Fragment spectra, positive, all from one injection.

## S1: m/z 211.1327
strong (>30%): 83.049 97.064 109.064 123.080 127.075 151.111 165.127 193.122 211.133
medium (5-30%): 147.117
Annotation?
Ion C12H19O3+, likely [M+H]+ of C12H18O3; structure open. Retention 493 s.
Annotated peaks: 83.049 = C5H7O+; 97.064 = C6H9O+; 109.064 = C7H9O+; 123.080 = C8H11O+ loss of C4H8O2; 127.075 = C7H11O2+ loss of C5H8O; 147.117 = C11H15+ loss of CH2O2 + H2O; 151.111 = C10H15O+ loss of C2H4O2; 165.127 = C11H17O+ loss of CH2O2; 193.122 = C12H17O2+ loss of H2O; 211.133 = C12H19O3+ (precursor)

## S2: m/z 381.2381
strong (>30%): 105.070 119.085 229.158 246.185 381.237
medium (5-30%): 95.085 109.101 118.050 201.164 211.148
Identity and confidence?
Formula C20H32N2O5 ([M+H]+), rings plus double bonds: 6. No structure assigned. Retention 484 s.
Annotated peaks: 95.085 = C7H11+; 105.070 = C8H9+; 109.101 = C8H13+; 118.050 = C4H8NO3+; 119.085 = C9H11+; 201.164 = C15H21+; 229.158 = C16H21O+; 246.185 = C16H24NO+; 381.237 = C20H33N2O5+ (precursor)

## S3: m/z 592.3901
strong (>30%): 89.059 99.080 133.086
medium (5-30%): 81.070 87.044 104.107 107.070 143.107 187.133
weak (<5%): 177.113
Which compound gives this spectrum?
Ion C26H58NO13+, likely [M+NH4]+ of C26H54O13; structure open. Likely class: Organooxygen compounds. Retention 510 s.
Annotated peaks: 81.070 = C6H9+; 87.044 = C4H7O2+; 89.059 = C4H9O2+; 99.080 = C6H11O+; 107.070 = C4H11O3+; 133.086 = C6H13O3+; 143.107 = C8H15O2+; 177.113 = C8H17O4+; 187.133 = C10H19O3+

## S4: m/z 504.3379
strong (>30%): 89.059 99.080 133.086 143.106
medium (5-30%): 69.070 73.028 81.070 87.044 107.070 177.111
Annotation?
Ion C22H50NO11+, likely [M+NH4]+ of C22H46O11; structure open. Likely class: Organooxygen compounds. Retention 468 s.
Annotated peaks: 69.070 = C5H9+; 73.028 = C3H5O2+; 81.070 = C6H9+; 87.044 = C4H7O2+; 89.059 = C4H9O2+; 99.080 = C6H11O+; 107.070 = C4H11O3+; 133.086 = C6H13O3+; 143.106 = C8H15O2+; 177.111 = C8H17O4+

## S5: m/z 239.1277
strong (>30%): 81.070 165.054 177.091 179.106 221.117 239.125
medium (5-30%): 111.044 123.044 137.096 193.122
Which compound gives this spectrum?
Ion C13H19O4+, likely [M+H]+ of C13H18O4; structure open. Retention 504 s.
Annotated peaks: 81.070 = C6H9+; 111.044 = C6H7O2+; 123.044 = C7H7O2+; 137.096 = C9H13O+; 165.054 = C9H9O3+ loss of C4H10O; 177.091 = C11H13O2+ loss of C2H6O2; 179.106 = C11H15O2+ loss of C2H4O2; 193.122 = C12H17O2+ loss of CH2O2; 221.117 = C13H17O3+ loss of H2O; 239.125 = C13H19O4+ (precursor)

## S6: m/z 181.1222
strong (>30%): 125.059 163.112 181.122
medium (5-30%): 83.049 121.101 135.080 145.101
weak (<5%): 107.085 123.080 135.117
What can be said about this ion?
The ion is C11H17O2+. Retention 510 s.
Annotated peaks: 83.049 = C5H7O+ loss of C6H10O; 121.101 = C9H13+ loss of C2H4O2; 123.080 = C8H11O+ loss of C3H6O; 125.059 = C7H9O2+ loss of C4H8; 135.080 = C9H11O+ loss of C2H6O; 135.117 = C10H15+ loss of CH2O2; 145.101 = C11H13+ loss of 2 H2O; 163.112 = C11H15O+ loss of H2O; 181.122 = C11H17O2+ (precursor)

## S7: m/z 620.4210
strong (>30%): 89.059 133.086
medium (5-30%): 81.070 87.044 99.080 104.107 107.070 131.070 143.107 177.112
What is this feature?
Ion C28H62NO13+, likely [M+NH4]+ of C28H58O13; structure open. Likely class: Organooxygen compounds. Retention 525 s.
Annotated peaks: 81.070 = C6H9+; 87.044 = C4H7O2+; 89.059 = C4H9O2+; 99.080 = C6H11O+; 107.070 = C4H11O3+; 131.070 = C6H11O3+; 133.086 = C6H13O3+; 143.107 = C8H15O2+; 177.112 = C8H17O4+
Possible structures for C28H58O13 [M+NH4]+ (probability): CCCCOCCOCCOCCOCCOCCOCCOCCOCCOCCOCCOCCOCCO (0.10); OCCOCCOCCOCCOCCOCCCCOCCCCOCCOCCOCCOCCOCCO (0.04); none of these (0.86)

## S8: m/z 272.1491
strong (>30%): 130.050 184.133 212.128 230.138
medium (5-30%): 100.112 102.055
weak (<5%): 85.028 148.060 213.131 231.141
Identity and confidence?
The ion is C13H22NO5+. Retention 482 s.
Annotated peaks: 85.028 = C4H5O2+; 100.112 = C6H14N+; 102.055 = C4H8NO2+; 130.050 = C5H8NO3+; 184.133 = C10H18NO2+ loss of C3H4O3; 212.128 = C11H18NO3+ loss of C2H4O2; 230.138 = C11H20NO4+ loss of C2H2O

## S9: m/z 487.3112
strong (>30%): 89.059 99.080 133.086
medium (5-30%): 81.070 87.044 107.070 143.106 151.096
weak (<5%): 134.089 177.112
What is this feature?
The ion is C22H47O11+. Likely class: Organooxygen compounds. Retention 479 s.
Annotated peaks: 81.070 = C6H9+; 87.044 = C4H7O2+; 89.059 = C4H9O2+; 99.080 = C6H11O+; 107.070 = C4H11O3+; 133.086 = C6H13O3+; 143.106 = C8H15O2+; 151.096 = C6H15O4+; 177.112 = C8H17O4+

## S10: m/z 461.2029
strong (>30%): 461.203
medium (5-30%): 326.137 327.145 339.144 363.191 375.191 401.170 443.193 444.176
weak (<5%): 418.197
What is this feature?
Ion C22H29N4O7+, likely [M+H]+ of C22H28N4O7; structure open. Retention 473 s.
Annotated peaks: 326.137 = C17H18N4O3+•; 363.191 = C19H27N2O5+ loss of C3H2N2O2; 375.191 = C20H27N2O5+ loss of C2H2N2O2; 401.170 = C21H25N2O6+ loss of CH4N2O; 418.197 = C21H28N3O6+ loss of HNCO; 443.193 = C22H27N4O6+ loss of H2O; 444.176 = C22H26N3O7+ loss of NH3; 461.203 = C22H29N4O7+ (precursor)

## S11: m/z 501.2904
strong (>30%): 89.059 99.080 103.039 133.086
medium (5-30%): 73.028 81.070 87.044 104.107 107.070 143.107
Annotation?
The ion is C22H45O12+. Likely class: Carboxylic acids and derivatives. Retention 492 s.
Annotated peaks: 73.028 = C3H5O2+; 81.070 = C6H9+; 87.044 = C4H7O2+; 89.059 = C4H9O2+; 99.080 = C6H11O+; 103.039 = C4H7O3+; 107.070 = C4H11O3+; 133.086 = C6H13O3+; 143.107 = C8H15O2+

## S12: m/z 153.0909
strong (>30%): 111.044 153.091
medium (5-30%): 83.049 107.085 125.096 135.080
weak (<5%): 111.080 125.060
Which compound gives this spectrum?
Level 3: related to the [M+H]+ ion of 2-Methyl-5-(prop-1-en-2-yl)cyclohex-3-enone, C=C(C)C1C=CC(C)C(=O)C1, with +O -CH2 (+1.9793 Da). Formula C9H12O2, [M+H]+. Retention 474 s.
Annotated peaks: 83.049 = C5H7O+ loss of C4H6O; 107.085 = C8H11+ loss of CH2O2; 111.044 = C6H7O2+ loss of C3H6; 111.080 = C7H11O+ loss of C2H2O; 125.060 = C7H9O2+ loss of C2H4; 125.096 = C8H13O+ loss of CO; 135.080 = C9H11O+ loss of H2O; 153.091 = C9H13O2+ (precursor)

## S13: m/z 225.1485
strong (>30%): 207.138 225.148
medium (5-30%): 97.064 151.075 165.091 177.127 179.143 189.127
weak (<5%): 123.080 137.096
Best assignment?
Ion C13H21O3+, likely [M+H]+ of C13H20O3; structure open. Retention 471 s.
Annotated peaks: 97.064 = C6H9O+; 123.080 = C8H11O+; 137.096 = C9H13O+ loss of C4H8O2; 151.075 = C9H11O2+ loss of C4H10O; 165.091 = C10H13O2+ loss of C3H8O; 177.127 = C12H17O+ loss of CH4O2; 179.143 = C12H19O+ loss of CH2O2; 189.127 = C13H17O+ loss of 2 H2O; 207.138 = C13H19O2+ loss of H2O; 225.148 = C13H21O3+ (precursor)

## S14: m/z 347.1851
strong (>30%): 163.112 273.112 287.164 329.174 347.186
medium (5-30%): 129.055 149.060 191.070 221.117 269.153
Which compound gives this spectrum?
The ion is C20H27O5+. Retention 508 s.
Annotated peaks: 129.055 = C6H9O3+; 149.060 = C9H9O2+; 163.112 = C11H15O+; 191.070 = C11H11O3+; 221.117 = C13H17O3+; 269.153 = C18H21O2+ loss of C2H6O3; 273.112 = C16H17O4+ loss of C4H10O; 287.164 = C18H23O3+ loss of C2H4O2; 329.174 = C20H25O4+ loss of H2O; 347.186 = C20H27O5+ (precursor)

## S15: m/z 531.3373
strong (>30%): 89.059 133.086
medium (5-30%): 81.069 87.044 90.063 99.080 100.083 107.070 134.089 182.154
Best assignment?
The ion is C24H51O12+. Likely class: Organooxygen compounds. Retention 499 s.
Annotated peaks: 81.069 = C6H9+; 87.044 = C4H7O2+; 89.059 = C4H9O2+; 99.080 = C6H11O+; 107.070 = C4H11O3+; 133.086 = C6H13O3+

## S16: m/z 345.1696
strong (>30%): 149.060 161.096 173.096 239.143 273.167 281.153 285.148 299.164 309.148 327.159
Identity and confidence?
The ion is C20H25O5+. Retention 497 s.
Annotated peaks: 149.060 = C9H9O2+; 161.096 = C11H13O+; 173.096 = C12H13O+; 239.143 = C17H19O+; 281.153 = C19H21O2+ loss of CH2O2 + H2O; 285.148 = C18H21O3+ loss of C2H4O2; 299.164 = C19H23O3+ loss of CH2O2; 309.148 = C20H21O3+ loss of 2 H2O; 327.159 = C20H23O4+ loss of H2O

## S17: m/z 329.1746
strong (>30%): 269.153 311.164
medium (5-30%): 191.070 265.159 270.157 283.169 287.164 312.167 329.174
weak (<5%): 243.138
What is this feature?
The ion is C20H25O4+. Retention 512 s.
Annotated peaks: 191.070 = C11H11O3+; 243.138 = C16H19O2+ loss of C4H6O2; 265.159 = C19H21O+ loss of CH2O2 + H2O; 269.153 = C18H21O2+ loss of C2H4O2; 283.169 = C19H23O2+ loss of CH2O2; 287.164 = C18H23O3+ loss of C2H2O; 311.164 = C20H23O3+ loss of H2O; 329.174 = C20H25O4+ (precursor)

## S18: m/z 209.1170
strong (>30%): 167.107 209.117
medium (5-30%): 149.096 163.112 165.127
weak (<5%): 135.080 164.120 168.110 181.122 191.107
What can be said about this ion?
The ion is C12H17O3+. Retention 519 s.
Annotated peaks: 135.080 = C9H11O+ loss of C3H6O2; 149.096 = C10H13O+ loss of C2H4O2; 163.112 = C11H15O+ loss of CH2O2; 165.127 = C11H17O+ loss of CO2; 167.107 = C10H15O2+ loss of C2H2O; 181.122 = C11H17O2+ loss of CO; 191.107 = C12H15O2+ loss of H2O; 209.117 = C12H17O3+ (precursor)

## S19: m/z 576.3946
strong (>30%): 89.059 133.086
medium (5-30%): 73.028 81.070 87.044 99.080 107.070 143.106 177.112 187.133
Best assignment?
Tentative composition C26H58NO12+. Retention 503 s.
Annotated peaks: 73.028 = C3H5O2+; 81.070 = C6H9+; 87.044 = C4H7O2+; 89.059 = C4H9O2+; 99.080 = C6H11O+; 107.070 = C4H11O3+; 133.086 = C6H13O3+; 143.106 = C8H15O2+; 177.112 = C8H17O4+; 187.133 = C10H19O3+
Possible structures for C26H54O12 [M+NH4]+ (probability): CCCCOCCOCCOCCOCCOCCOCCOCCOCCOCCOCCOCCO (0.22); none of these (0.78)

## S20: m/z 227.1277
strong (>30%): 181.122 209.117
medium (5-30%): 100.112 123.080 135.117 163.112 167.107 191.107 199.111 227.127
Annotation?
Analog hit: Loliolide | CC1(C)CC(O)CC2(C)OC(=O)C=C12 | [M+H]+ | delta +30.0106 | +CH2O. Formula C12H18O4, [M+H]+. The formula is firmer than the structure. Retention 522 s.
Annotated peaks: 123.080 = C8H11O+; 135.117 = C10H15+ loss of C2H4O4; 163.112 = C11H15O+ loss of CH2O2 + H2O; 167.107 = C10H15O2+ loss of C2H4O2; 181.122 = C11H17O2+ loss of CH2O2; 191.107 = C12H15O2+ loss of 2 H2O; 209.117 = C12H17O3+ loss of H2O; 227.127 = C12H19O4+ (precursor)

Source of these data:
Species: Ostreopsis
Acquired on: LTQ Orbitrap Elite
Preparation in this study: Culture supernatant extracted by solid phase extraction on PPL at pH 2 or pH 8, eluted with methanol; LC-MS/MS on LTQ Orbitrap Elite, HCD 25 fragmentation in some runs.
Extract: PPL solid phase extraction at pH 8
Material: culture supernatant
Dataset: Non-targted LC-MS/MS of Ostreopsis exometabolome from culture PPL extracts and PLTX standard
